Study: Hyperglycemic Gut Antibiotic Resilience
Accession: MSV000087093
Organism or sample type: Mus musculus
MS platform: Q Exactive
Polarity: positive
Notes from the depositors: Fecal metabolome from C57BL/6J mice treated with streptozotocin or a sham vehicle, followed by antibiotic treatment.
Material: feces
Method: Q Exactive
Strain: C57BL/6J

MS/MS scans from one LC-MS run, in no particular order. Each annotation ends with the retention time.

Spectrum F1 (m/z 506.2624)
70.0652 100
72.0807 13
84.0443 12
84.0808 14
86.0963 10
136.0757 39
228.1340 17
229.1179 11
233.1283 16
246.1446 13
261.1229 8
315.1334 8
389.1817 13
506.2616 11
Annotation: C24H36N5O7+; most likely C24H35N5O7 as [M+H]+. No structure assigned. Likely class: Polypeptides. Confidence 0.96. Eluted at 203 s.
Fragment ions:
- 70.0652 C4H8N+
- 72.0807 C4H10N+
- 84.0443 C4H6NO+
- 84.0808 C5H10N+
- 86.0963 C5H12N+
- 136.0757 C8H10NO+
- 228.1340 C10H18N3O3+
- 229.1179 C10H17N2O4+
- 233.1283 C13H17N2O2+
- 246.1446 C10H20N3O4+
- 261.1229 C14H17N2O3+
- 315.1334 C17H19N2O4+
- 389.1817 C19H25N4O5+
- 506.2616 C24H36N5O7+ precursor
Ranked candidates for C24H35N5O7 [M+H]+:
- CC(C)C(NC(=O)C(CCC(N)=O)NC(=O)C(Cc1ccc(O)cc1)NC(=O)C1CCCN1)C(=O)O (in silico) 0.22
- other 0.78

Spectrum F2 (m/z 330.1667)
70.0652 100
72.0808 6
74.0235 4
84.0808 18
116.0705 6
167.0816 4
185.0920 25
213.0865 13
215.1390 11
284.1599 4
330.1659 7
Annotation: C14H24N3O6+; most likely C14H23N3O6 as [M+H]+. No structure assigned. Confidence 0.98. Eluted at 157 s.
Fragment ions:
- 70.0652 C4H8N+
- 72.0808 C4H10N+
- 74.0235 C2H4NO2+
- 84.0808 C5H10N+
- 116.0705 C5H10NO2+
- 167.0816 C8H11N2O2+
- 185.0920 C8H13N2O3+
- 213.0865 C9H13N2O4+
- 215.1390 C10H19N2O3+
- 284.1599 C13H22N3O4+ loss of CH2O2
- 330.1659 C14H24N3O6+ precursor

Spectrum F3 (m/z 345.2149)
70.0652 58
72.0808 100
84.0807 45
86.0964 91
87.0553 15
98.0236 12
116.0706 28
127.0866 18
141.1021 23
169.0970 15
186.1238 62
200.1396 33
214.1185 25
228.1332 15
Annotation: C15H29N4O5+; most likely C15H28N4O5 as [M+H]+. No structure assigned. Confidence 0.97. Eluted at 214 s.
Fragment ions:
- 70.0652 C4H8N+
- 72.0808 C4H10N+
- 84.0807 C5H10N+
- 86.0964 C5H12N+
- 87.0553 C3H7N2O+
- 98.0236 C4H4NO2+
- 116.0706 C5H10NO2+
- 127.0866 C6H11N2O+
- 141.1021 C7H13N2O+
- 169.0970 C8H13N2O2+
- 186.1238 C8H16N3O2+
- 200.1396 C9H18N3O2+
- 214.1185 C9H16N3O3+
- 228.1332 C10H18N3O3+
Ranked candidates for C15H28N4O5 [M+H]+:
- Asn-Val-Ile, CCC(C)C(NC(=O)C(NC(=O)C(N)CC(N)=O)C(C)C)C(=O)O 0.11
- Asn-Val-Leu, CC(C)CC(NC(=O)C(NC(=O)C(N)CC(N)=O)C(C)C)C(=O)O 0.05
- other 0.84

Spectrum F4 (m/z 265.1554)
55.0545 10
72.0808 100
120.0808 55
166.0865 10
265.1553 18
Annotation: Level 2: Valylphenylalanine | C14H20N2O3 | [M+H]+ | CC(C)C(N)C(=O)NC(Cc1ccccc1)C(=O)O. Eluted at 211 s.
Fragment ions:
- 55.0545 C4H7+
- 72.0808 C4H10N+ valine immonium
- 120.0808 C8H10N+ phenylalanine immonium
- 166.0865 C9H12NO2+ loss of C5H9NO
- 265.1553 C14H21N2O3+ precursor

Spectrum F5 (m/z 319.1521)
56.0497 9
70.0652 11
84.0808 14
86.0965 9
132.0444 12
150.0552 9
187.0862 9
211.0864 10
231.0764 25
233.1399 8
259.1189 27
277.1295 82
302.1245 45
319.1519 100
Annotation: Best formula C14H18N6O3 as [M+H]+; not identified further. Eluted at 189 s.
Fragment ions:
- 56.0497 C3H6N+
- 70.0652 C4H8N+
- 84.0808 C5H10N+
- 86.0965 C5H12N+
- 132.0444 C8H6NO+
- 150.0552 C8H8NO2+
- 187.0862 C11H11N2O+
- 231.0764 C12H11N2O3+ loss of C2H8N4
- 233.1399 C12H17N4O+ loss of C2H2N2O2
- 259.1189 C13H15N4O2+ loss of CH4N2O
- 277.1295 C13H17N4O3+ loss of CH2N2
- 302.1245 C14H16N5O3+ loss of NH3
- 319.1519 C14H19N6O3+ precursor

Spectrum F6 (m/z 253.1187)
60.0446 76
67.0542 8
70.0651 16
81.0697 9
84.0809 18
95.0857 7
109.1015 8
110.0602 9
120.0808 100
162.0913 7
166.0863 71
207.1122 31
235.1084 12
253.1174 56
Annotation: Formula C12H16N2O4, ion [M+H]+. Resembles Ser-phe (NC(CO)C(=O)NC(Cc1ccccc1)C(=O)O) but not peak for peak; possibly an isomer. Belongs to Organic acids and derivatives > Carboxylic acids and derivatives. Eluted at 155 s.
Fragment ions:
- 60.0446 C2H6NO+
- 70.0651 C4H8N+
- 81.0697 C6H9+
- 84.0809 C5H10N+
- 95.0857 C7H11+
- 120.0808 C8H10N+
- 162.0913 C10H12NO+ loss of C2H5NO3
- 166.0863 C9H12NO2+ loss of C3H5NO2
- 207.1122 C11H15N2O2+ loss of CH2O2
- 235.1084 C12H15N2O3+ loss of H2O
- 253.1174 C12H17N2O4+ precursor

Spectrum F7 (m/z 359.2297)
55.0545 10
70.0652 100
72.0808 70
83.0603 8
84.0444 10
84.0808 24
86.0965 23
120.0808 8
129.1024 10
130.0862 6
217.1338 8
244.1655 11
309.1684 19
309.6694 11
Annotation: C16H31N4O5+; most likely C16H30N4O5 as [M+H]+. No structure assigned. Confidence 0.92. Eluted at 212 s.
Fragment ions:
- 55.0545 C4H7+
- 70.0652 C4H8N+
- 72.0808 C4H10N+
- 83.0603 C4H7N2+
- 84.0444 C4H6NO+
- 84.0808 C5H10N+
- 86.0965 C5H12N+
- 120.0808 C8H10N+
- 129.1024 C6H13N2O+
- 130.0862 C6H12NO2+
- 217.1338 C13H17N2O+
- 244.1655 C11H22N3O3+
- 309.1684 C15H23N3O4+•

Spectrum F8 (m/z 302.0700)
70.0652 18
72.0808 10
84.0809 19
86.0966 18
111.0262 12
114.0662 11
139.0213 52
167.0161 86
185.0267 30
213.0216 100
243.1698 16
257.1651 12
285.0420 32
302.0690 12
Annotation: Formula only (level 4): ion C12H16NO6S+; adduct uncertain. Eluted at 158 s.
Fragment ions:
- 111.0262 C6H7S+
- 139.0213 C7H7OS+
- 167.0161 C8H7O2S+
- 185.0267 C8H9O3S+
- 213.0216 C9H9O4S+ loss of C3H7NO2
- 285.0420 C12H13O6S+ loss of NH3
- 302.0690 C12H16NO6S+ precursor

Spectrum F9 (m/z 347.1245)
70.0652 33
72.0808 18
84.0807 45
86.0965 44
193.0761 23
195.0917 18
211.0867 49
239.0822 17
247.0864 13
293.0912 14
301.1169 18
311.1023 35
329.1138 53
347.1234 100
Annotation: C17H19N2O6+; most likely C17H18N2O6 as [M+H]+. No structure assigned. Confidence 0.88. Eluted at 210 s.
Fragment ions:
- 70.0652 C4H8N+
- 72.0808 C4H10N+
- 84.0807 C5H10N+
- 86.0965 C5H12N+
- 193.0761 C13H9N2+
- 195.0917 C13H11N2+
- 211.0867 C13H11N2O+
- 239.0822 C14H11N2O2+
- 247.0864 C16H11N2O+
- 293.0912 C17H13N2O3+ loss of 3 H2O
- 301.1169 C16H17N2O4+ loss of CH2O2
- 311.1023 C17H15N2O4+ loss of 2 H2O
- 329.1138 C17H17N2O5+ loss of H2O
- 347.1234 C17H19N2O6+ precursor
Ranked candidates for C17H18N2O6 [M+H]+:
- O=C(O)c1cc2c([nH]c3ccccc32)c(C(O)CC(O)C(O)CO)n1 (in silico) 0.18
- other 0.82

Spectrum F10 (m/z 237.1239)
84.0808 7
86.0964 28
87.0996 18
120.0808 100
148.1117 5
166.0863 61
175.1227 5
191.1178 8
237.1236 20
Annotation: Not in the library, but it fragments like Glycyl-L-phenylalanine (NCC(=O)NC(Cc1ccccc1)C(=O)O) offset by +14.0157 = +CH2. That gives C12H16N2O3 ([M+H]+). The scaffold is a hypothesis. Eluted at 172 s.
Fragment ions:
- 84.0808 C5H10N+
- 86.0964 C5H12N+
- 120.0808 C8H10N+
- 166.0863 C9H12NO2+ loss of C3H5NO
- 191.1178 C11H15N2O+ loss of CH2O2
- 237.1236 C12H17N2O3+ precursor

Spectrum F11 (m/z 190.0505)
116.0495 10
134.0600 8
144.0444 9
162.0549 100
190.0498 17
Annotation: The ion is C10H8NO3+. Likely class: Quinolines and derivatives. Confidence 1.00. Eluted at 194 s.
Fragment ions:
- 116.0495 C8H6N+ loss of C2H2O3
- 134.0600 C8H8NO+ loss of C2O2
- 144.0444 C9H6NO+ loss of CH2O2
- 162.0549 C9H8NO2+ loss of CO
- 190.0498 C10H8NO3+ precursor

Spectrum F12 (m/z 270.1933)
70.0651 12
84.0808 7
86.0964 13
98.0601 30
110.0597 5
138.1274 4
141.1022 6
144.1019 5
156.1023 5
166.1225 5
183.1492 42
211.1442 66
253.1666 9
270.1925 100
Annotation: C12H24N5O2+; most likely C12H23N5O2 as [M+H]+. No structure assigned. Confidence 0.97. Eluted at 181 s.
Fragment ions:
- 70.0651 C4H8N+
- 84.0808 C5H10N+
- 86.0964 C5H12N+
- 98.0601 C5H8NO+
- 110.0597 C6H8NO+
- 138.1274 C9H16N+
- 141.1022 C7H13N2O+
- 144.1019 C7H14NO2+
- 156.1023 C8H14NO2+
- 166.1225 C10H16NO+
- 183.1492 C10H19N2O+ loss of C2H5N3O
- 211.1442 C11H19N2O2+ loss of CH5N3
- 253.1666 C12H21N4O2+ loss of NH3
- 270.1925 C12H24N5O2+ precursor
Ranked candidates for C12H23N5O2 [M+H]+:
- cyclo(L-Leu-Arg), CC(C)CC1NC(=O)C(CCCNC(=N)N)NC1=O 0.44
- CCC(C)C1NC(=O)C(CCCNC(=N)N)NC1=O (in silico) 0.07
- other 0.49

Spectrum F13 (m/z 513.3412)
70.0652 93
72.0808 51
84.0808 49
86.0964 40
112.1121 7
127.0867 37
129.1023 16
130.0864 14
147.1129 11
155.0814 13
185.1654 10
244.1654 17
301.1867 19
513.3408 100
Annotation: C24H45N6O6+; most likely C24H44N6O6 as [M+H]+. No structure assigned. Likely class: Polypeptides. Confidence 0.95. Eluted at 177 s.
Fragment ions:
- 70.0652 C4H8N+
- 72.0808 C4H10N+
- 84.0808 C5H10N+
- 86.0964 C5H12N+
- 112.1121 C7H14N+
- 127.0867 C6H11N2O+
- 129.1023 C6H13N2O+
- 130.0864 C6H12NO2+
- 147.1129 C6H15N2O2+
- 155.0814 C7H11N2O2+
- 185.1654 C10H21N2O+
- 244.1654 C11H22N3O3+
- 301.1867 C13H25N4O4+
- 513.3408 C24H45N6O6+ precursor

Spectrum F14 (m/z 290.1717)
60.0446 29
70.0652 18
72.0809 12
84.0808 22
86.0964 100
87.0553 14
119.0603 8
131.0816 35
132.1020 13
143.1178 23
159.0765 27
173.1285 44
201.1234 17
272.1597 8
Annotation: C12H24N3O5+; most likely C12H23N3O5 as [M+H]+. No structure assigned. Confidence 0.97. Eluted at 129 s.
Fragment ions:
- 60.0446 C2H6NO+
- 70.0652 C4H8N+
- 72.0809 C4H10N+
- 84.0808 C5H10N+
- 86.0964 C5H12N+
- 87.0553 C3H7N2O+
- 119.0603 C7H7N2+
- 131.0816 C5H11N2O2+
- 132.1020 C6H14NO2+
- 143.1178 C7H15N2O+
- 159.0765 C6H11N2O3+
- 173.1285 C8H17N2O2+
- 201.1234 C9H17N2O3+ loss of C3H7NO2
- 272.1597 C12H22N3O4+ loss of H2O
Ranked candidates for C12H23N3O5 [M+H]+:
- Ser-Ala-Ile, CCC(C)C(NC(=O)C(C)NC(=O)C(N)CO)C(=O)O 0.13
- Ser-Ala-Leu, CC(C)CC(NC(=O)C(C)NC(=O)C(N)CO)C(=O)O 0.03
- other 0.84

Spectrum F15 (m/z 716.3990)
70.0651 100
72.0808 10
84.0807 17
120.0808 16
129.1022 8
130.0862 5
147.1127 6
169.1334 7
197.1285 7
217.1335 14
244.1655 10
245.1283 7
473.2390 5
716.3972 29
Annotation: C35H54N7O9+; most likely C35H53N7O9 as [M+H]+. No structure assigned. Confidence 0.98. Eluted at 210 s.
Fragment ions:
- 70.0651 C4H8N+
- 72.0808 C4H10N+
- 84.0807 C5H10N+
- 120.0808 C8H10N+
- 129.1022 C6H13N2O+
- 130.0862 C6H12NO2+
- 147.1127 C6H15N2O2+
- 169.1334 C9H17N2O+
- 197.1285 C10H17N2O2+
- 217.1335 C13H17N2O+
- 244.1655 C11H22N3O3+
- 245.1283 C14H17N2O2+
- 473.2390 C24H33N4O6+
- 716.3972 C35H54N7O9+ precursor
Ranked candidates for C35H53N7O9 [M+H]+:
- CC(C)C(N)C(=O)N1CCCC1C(=O)NC(Cc1ccccc1)C(=O)NC(CCC(=O)O)C(=O)N1CCCC1C(=O)NC(CCCCN)C(=O)O (in silico) 0.20
- other 0.80

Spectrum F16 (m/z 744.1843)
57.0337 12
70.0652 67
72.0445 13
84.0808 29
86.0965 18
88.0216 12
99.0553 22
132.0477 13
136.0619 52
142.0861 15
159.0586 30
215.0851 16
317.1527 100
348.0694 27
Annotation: The ion is C24H40N7O14P2S+. Confidence 0.95. Eluted at 215 s.
Fragment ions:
- 57.0337 C3H5O+
- 70.0652 C4H8N+
- 72.0445 C3H6NO+
- 84.0808 C5H10N+
- 86.0965 C5H12N+
- 88.0216 C3H6NS+
- 99.0553 C4H7N2O+
- 132.0477 C5H10NOS+
- 136.0619 C5H6N5+
- 159.0586 C6H11N2OS+

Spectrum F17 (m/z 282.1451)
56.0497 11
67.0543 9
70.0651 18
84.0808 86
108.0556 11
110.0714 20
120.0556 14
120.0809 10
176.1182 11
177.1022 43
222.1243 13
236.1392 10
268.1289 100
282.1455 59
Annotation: Tentative composition C13H20N3O4+. Confidence 0.56. Eluted at 171 s.
Fragment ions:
- 56.0497 C3H6N+
- 67.0543 C5H7+
- 70.0651 C4H8N+
- 84.0808 C5H10N+
- 108.0556 C5H6N3+
- 110.0714 C5H8N3+
- 120.0556 C6H6N3+
- 120.0809 C8H10N+
- 176.1182 C10H14N3+
- 177.1022 C10H13N2O+
- 222.1243 C11H16N3O2+ loss of C2H4O2
- 236.1392 C12H18N3O2+ loss of CH2O2
- 268.1289 C12H18N3O4+ loss of CH2
- 282.1455 C13H20N3O4+ precursor
Ranked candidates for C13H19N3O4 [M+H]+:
- COC(=O)c1ccc(NCCCCC(N)C(=O)O)cn1 (in silico) 0.17
- other 0.83

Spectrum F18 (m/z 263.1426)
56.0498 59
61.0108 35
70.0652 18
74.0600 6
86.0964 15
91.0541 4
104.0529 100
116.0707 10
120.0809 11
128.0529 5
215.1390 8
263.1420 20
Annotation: C11H23N2O3S+; most likely C11H22N2O3S as [M+H]+. No structure assigned. Confidence 0.98. Eluted at 207 s.
Fragment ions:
- 56.0498 C3H6N+
- 61.0108 C2H5S+
- 70.0652 C4H8N+
- 74.0600 C3H8NO+
- 86.0964 C5H12N+
- 91.0541 C7H7+
- 104.0529 C4H10NS+
- 116.0707 C5H10NO2+
- 120.0809 C8H10N+
- 128.0529 C6H10NS+
- 215.1390 C10H19N2O3+ loss of CH4S
- 263.1420 C11H23N2O3S+ precursor
Ranked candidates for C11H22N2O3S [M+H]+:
- methionylisoleucine, CCC(C)C(NC(=O)C(N)CCSC)C(=O)O 0.30
- Met-Leu, CSCCC(N)C(=O)NC(CC(C)C)C(=O)O 0.17
- other 0.53

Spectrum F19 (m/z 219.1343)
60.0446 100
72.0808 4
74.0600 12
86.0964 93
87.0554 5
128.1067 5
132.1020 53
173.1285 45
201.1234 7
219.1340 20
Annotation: Putatively Serylleucine (C9H18N2O4, [M+H]+): CC(C)CC(NC(=O)C(N)CO)C(=O)O The spectrum does not separate it from Ser-Ile (CCC(C)C(NC(=O)C(N)CO)C(=O)O). Eluted at 92 s.
Fragment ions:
- 60.0446 C2H6NO+
- 72.0808 C4H10N+
- 74.0600 C3H8NO+
- 86.0964 C5H12N+
- 87.0554 C3H7N2O+
- 128.1067 C7H14NO+ loss of C2H5NO3
- 132.1020 C6H14NO2+ loss of C3H5NO2
- 173.1285 C8H17N2O2+ loss of CH2O2
- 201.1234 C9H17N2O3+ loss of H2O
- 219.1340 C9H19N2O4+ precursor

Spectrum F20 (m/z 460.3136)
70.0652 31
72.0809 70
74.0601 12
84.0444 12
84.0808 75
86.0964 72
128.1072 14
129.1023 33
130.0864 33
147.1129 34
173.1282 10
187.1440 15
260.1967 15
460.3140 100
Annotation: C21H42N5O6+; most likely C21H41N5O6 as [M+H]+. No structure assigned. Likely class: Polypeptides. Confidence 0.99. Eluted at 178 s.
Fragment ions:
- 70.0652 C4H8N+
- 72.0809 C4H10N+
- 74.0601 C3H8NO+
- 84.0444 C4H6NO+
- 84.0808 C5H10N+
- 86.0964 C5H12N+
- 128.1072 C7H14NO+
- 129.1023 C6H13N2O+
- 130.0864 C6H12NO2+
- 147.1129 C6H15N2O2+
- 173.1282 C8H17N2O2+
- 187.1440 C9H19N2O2+
- 260.1967 C12H26N3O3+
- 460.3140 C21H42N5O6+ precursor

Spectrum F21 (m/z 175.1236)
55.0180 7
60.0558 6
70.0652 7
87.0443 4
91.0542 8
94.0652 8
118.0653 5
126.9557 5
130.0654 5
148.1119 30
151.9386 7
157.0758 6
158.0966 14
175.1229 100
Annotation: The ion is C11H15N2+. Confidence 1.00. Eluted at 141 s.
Fragment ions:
- 70.0652 C4H8N+
- 91.0542 C7H7+ loss of C4H8N2
- 94.0652 C6H8N+ loss of C5H7N
- 118.0653 C8H8N+ loss of C3H7N
- 130.0654 C9H8N+ loss of C2H7N
- 148.1119 C10H14N+ loss of HCN
- 158.0966 C11H12N+ loss of NH3
- 175.1229 C11H15N2+ precursor

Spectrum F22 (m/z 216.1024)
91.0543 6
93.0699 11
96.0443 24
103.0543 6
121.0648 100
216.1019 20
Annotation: C13H14NO2+; most likely C13H13NO2 as [M+H]+. No structure assigned. Likely class: Pyridines and derivatives. Confidence 0.79. Eluted at 113 s.
Fragment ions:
- 91.0543 C7H7+
- 93.0699 C7H9+
- 96.0443 C5H6NO+
- 103.0543 C8H7+
- 121.0648 C8H9O+ loss of C5H5NO
- 216.1019 C13H14NO2+ precursor
Ranked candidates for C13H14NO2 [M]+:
- Oc1ccc(CC[n+]2cccc(O)c2)cc1 (in silico) 0.19
- other 0.81

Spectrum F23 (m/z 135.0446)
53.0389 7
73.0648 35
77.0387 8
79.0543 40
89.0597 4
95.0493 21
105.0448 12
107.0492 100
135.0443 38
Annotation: The ion is C8H7O2+. Confidence 1.00. Eluted at 196 s.
Fragment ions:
- 53.0389 C4H5+ loss of C4H2O2
- 77.0387 C6H5+ loss of C2H2O2
- 79.0543 C6H7+ loss of C2O2
- 107.0492 C7H7O+ loss of CO
- 135.0443 C8H7O2+ precursor

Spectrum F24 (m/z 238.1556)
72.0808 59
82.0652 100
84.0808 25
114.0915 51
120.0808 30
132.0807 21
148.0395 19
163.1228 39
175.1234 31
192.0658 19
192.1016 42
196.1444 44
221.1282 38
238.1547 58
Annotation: The ion is C12H20N3O2+. Confidence 0.98. Eluted at 180 s.
Fragment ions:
- 72.0808 C4H10N+
- 82.0652 C5H8N+
- 84.0808 C5H10N+
- 114.0915 C6H12NO+
- 120.0808 C8H10N+
- 132.0807 C9H10N+
- 163.1228 C10H15N2+ loss of C2H5NO2
- 175.1234 C11H15N2+ loss of CH5NO2
- 192.1016 C11H14NO2+ loss of CH6N2
- 196.1444 C10H18N3O+ loss of C2H2O
- 221.1282 C12H17N2O2+ loss of NH3
- 238.1547 C12H20N3O2+ precursor

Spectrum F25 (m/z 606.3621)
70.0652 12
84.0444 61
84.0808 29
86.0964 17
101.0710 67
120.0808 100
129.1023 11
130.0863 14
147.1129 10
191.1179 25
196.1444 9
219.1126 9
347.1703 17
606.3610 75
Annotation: C29H48N7O7+; most likely C29H47N7O7 as [M+H]+. No structure assigned. Likely class: Polypeptides. Confidence 0.99. Eluted at 210 s.
Fragment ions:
- 70.0652 C4H8N+
- 84.0444 C4H6NO+
- 84.0808 C5H10N+
- 86.0964 C5H12N+
- 101.0710 C4H9N2O+
- 120.0808 C8H10N+
- 129.1023 C6H13N2O+
- 130.0863 C6H12NO2+
- 147.1129 C6H15N2O2+
- 191.1179 C11H15N2O+
- 196.1444 C10H18N3O+
- 219.1126 C12H15N2O2+
- 347.1703 C17H23N4O4+
- 606.3610 C29H48N7O7+ precursor
Ranked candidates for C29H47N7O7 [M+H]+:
- CCC(C)C(NC(=O)C(CCC(N)=O)NC(=O)C(Cc1ccccc1)NC(=O)C(C)N)C(=O)NC(CCCCN)C(=O)O (in silico) 0.12
- other 0.88

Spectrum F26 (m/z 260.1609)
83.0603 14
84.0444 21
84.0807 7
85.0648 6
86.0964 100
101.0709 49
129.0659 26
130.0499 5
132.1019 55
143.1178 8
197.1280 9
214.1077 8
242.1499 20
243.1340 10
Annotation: Level 3: related to the [M+H]+ ion of gamma-Glutamylleucine, CC(C)CC(N=C(O)CCC(N)C(=O)O)C(=O)O, with +HN -O (-0.9840 Da). That gives C11H21N3O4 ([M+H]+). The link is tentative. Eluted at 117 s.
Fragment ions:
- 83.0603 C4H7N2+
- 84.0444 C4H6NO+
- 86.0964 C5H12N+
- 101.0709 C4H9N2O+
- 129.0659 C5H9N2O2+
- 130.0499 C5H8NO3+
- 132.1019 C6H14NO2+
- 197.1280 C10H17N2O2+ loss of CH5NO2
- 242.1499 C11H20N3O3+ loss of H2O
- 243.1340 C11H19N2O4+ loss of NH3

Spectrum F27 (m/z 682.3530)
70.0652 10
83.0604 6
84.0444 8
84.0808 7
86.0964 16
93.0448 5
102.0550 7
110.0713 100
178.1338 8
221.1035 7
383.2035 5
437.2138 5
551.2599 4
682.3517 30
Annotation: C29H48N9O10+; most likely C29H47N9O10 as [M+H]+. No structure assigned. Confidence 0.91. Eluted at 193 s.
Fragment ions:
- 70.0652 C4H8N+
- 83.0604 C4H7N2+
- 84.0444 C4H6NO+
- 84.0808 C5H10N+
- 86.0964 C5H12N+
- 93.0448 C5H5N2+
- 102.0550 C4H8NO2+
- 110.0713 C5H8N3+
- 178.1338 C10H16N3+
- 221.1035 C10H13N4O2+
- 682.3517 C29H48N9O10+ precursor

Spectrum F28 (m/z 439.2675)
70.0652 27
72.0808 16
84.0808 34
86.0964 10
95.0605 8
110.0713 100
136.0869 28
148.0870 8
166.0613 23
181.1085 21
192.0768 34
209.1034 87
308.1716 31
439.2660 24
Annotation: C20H35N6O5+; most likely C20H34N6O5 as [M+H]+. No structure assigned. Likely class: Polypeptides. Confidence 0.98. Eluted at 189 s.
Fragment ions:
- 70.0652 C4H8N+
- 72.0808 C4H10N+
- 84.0808 C5H10N+
- 86.0964 C5H12N+
- 95.0605 C5H7N2+
- 110.0713 C5H8N3+
- 136.0869 C7H10N3+
- 148.0870 C8H10N3+
- 166.0613 C7H8N3O2+
- 181.1085 C8H13N4O+
- 192.0768 C9H10N3O2+
- 209.1034 C9H13N4O2+
- 308.1716 C14H22N5O3+
- 439.2660 C20H35N6O5+ precursor
Ranked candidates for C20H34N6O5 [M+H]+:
- CCC(C)C(NC(=O)C(NC(=O)C(Cc1cnc[nH]1)NC(=O)C(C)N)C(C)C)C(=O)O (in silico) 0.05
- CC(C)CC(NC(=O)C(NC(=O)C(Cc1cnc[nH]1)NC(=O)C(C)N)C(C)C)C(=O)O (in silico) 0.05
- other 0.90

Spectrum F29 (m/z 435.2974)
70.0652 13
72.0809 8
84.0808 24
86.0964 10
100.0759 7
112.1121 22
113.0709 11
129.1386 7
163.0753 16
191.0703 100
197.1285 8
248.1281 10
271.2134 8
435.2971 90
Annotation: C23H39N4O4+ fits the precursor and fragments; [M+H]+ of C23H38N4O4. Structure not assigned. Eluted at 177 s.
Fragment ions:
- 70.0652 C4H8N+
- 72.0809 C4H10N+
- 84.0808 C5H10N+
- 86.0964 C5H12N+
- 100.0759 C5H10NO+
- 112.1121 C7H14N+
- 113.0709 C5H9N2O+
- 129.1386 C7H17N2+
- 163.0753 C10H11O2+
- 191.0703 C11H11O3+
- 197.1285 C10H17N2O2+
- 248.1281 C14H18NO3+
- 271.2134 C13H27N4O2+
- 435.2971 C23H39N4O4+ precursor

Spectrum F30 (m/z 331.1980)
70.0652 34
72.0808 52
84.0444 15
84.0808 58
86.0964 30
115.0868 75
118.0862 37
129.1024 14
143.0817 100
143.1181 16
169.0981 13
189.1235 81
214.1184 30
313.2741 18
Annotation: C14H27N4O5+; most likely C14H26N4O5 as [M+H]+. No structure assigned. Confidence 0.96. Eluted at 118 s.
Fragment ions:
- 70.0652 C4H8N+
- 72.0808 C4H10N+
- 84.0444 C4H6NO+
- 84.0808 C5H10N+
- 86.0964 C5H12N+
- 115.0868 C5H11N2O+
- 118.0862 C5H12NO2+
- 129.1024 C6H13N2O+
- 143.0817 C6H11N2O2+
- 143.1181 C7H15N2O+
- 169.0981 C8H13N2O2+
- 189.1235 C8H17N2O3+
- 214.1184 C9H16N3O3+
Ranked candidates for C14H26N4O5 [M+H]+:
- CC(N)C(=O)NC(C)C(=O)NC(C)C(=O)NC(C(=O)O)C(C)C 0.44
- other 0.56

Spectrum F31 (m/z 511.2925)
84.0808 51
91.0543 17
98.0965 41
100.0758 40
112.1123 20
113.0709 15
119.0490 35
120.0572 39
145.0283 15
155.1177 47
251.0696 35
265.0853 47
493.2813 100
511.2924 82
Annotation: C28H39N4O5+; most likely C28H38N4O5 as [M+H]+. No structure assigned. Confidence 0.93. Eluted at 134 s.
Fragment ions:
- 84.0808 C5H10N+
- 91.0543 C7H7+
- 98.0965 C6H12N+
- 100.0758 C5H10NO+
- 112.1123 C7H14N+
- 113.0709 C5H9N2O+
- 119.0490 C8H7O+
- 120.0572 C8H8O+•
- 145.0283 C9H5O2+
- 155.1177 C8H15N2O+
- 251.0696 C16H11O3+
- 265.0853 C17H13O3+
- 493.2813 C28H37N4O4+ loss of H2O
- 511.2924 C28H39N4O5+ precursor

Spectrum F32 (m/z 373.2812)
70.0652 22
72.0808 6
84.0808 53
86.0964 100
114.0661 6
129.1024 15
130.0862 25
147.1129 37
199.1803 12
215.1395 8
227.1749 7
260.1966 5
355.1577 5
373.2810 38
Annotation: Neutral formula C18H36N4O4 ([M+H]+); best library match isoleucylisoleucyllysine, SMILES CCC(C)C(N)C(=O)NC(C(=O)NC(CCCCN)C(=O)O)C(C)CC. A positional isomer or stereoisomer could give the same spectrum. Eluted at 144 s.
Fragment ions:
- 70.0652 C4H8N+
- 72.0808 C4H10N+
- 84.0808 C5H10N+
- 86.0964 C5H12N+
- 114.0661 C4H8N3O+
- 129.1024 C6H13N2O+
- 130.0862 C6H12NO2+
- 147.1129 C6H15N2O2+
- 199.1803 C11H23N2O+
- 227.1749 C12H23N2O2+
- 260.1966 C12H26N3O3+
- 373.2810 C18H37N4O4+ precursor

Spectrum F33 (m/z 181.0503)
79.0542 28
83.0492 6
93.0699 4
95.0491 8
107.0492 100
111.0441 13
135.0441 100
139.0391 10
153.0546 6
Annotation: Level 3: related to the [M+H-H2O]+ ion of 3,4-dihydroxyphenylglycol, OCC(O)c1ccc(O)c(O)c1, with +CO (+27.9949 Da). That gives C9H9O4+. The formula is firmer than the structure. Eluted at 190 s.
Fragment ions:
- 79.0542 C6H7+
- 83.0492 C5H7O+ loss of C4H2O3
- 93.0699 C7H9+ loss of C2O4
- 95.0491 C6H7O+ loss of C3H2O3
- 107.0492 C7H7O+ loss of C2H2O3
- 111.0441 C6H7O2+ loss of C3H2O2
- 135.0441 C8H7O2+ loss of CH2O2
- 139.0391 C7H7O3+ loss of C2H2O
- 153.0546 C8H9O3+ loss of CO
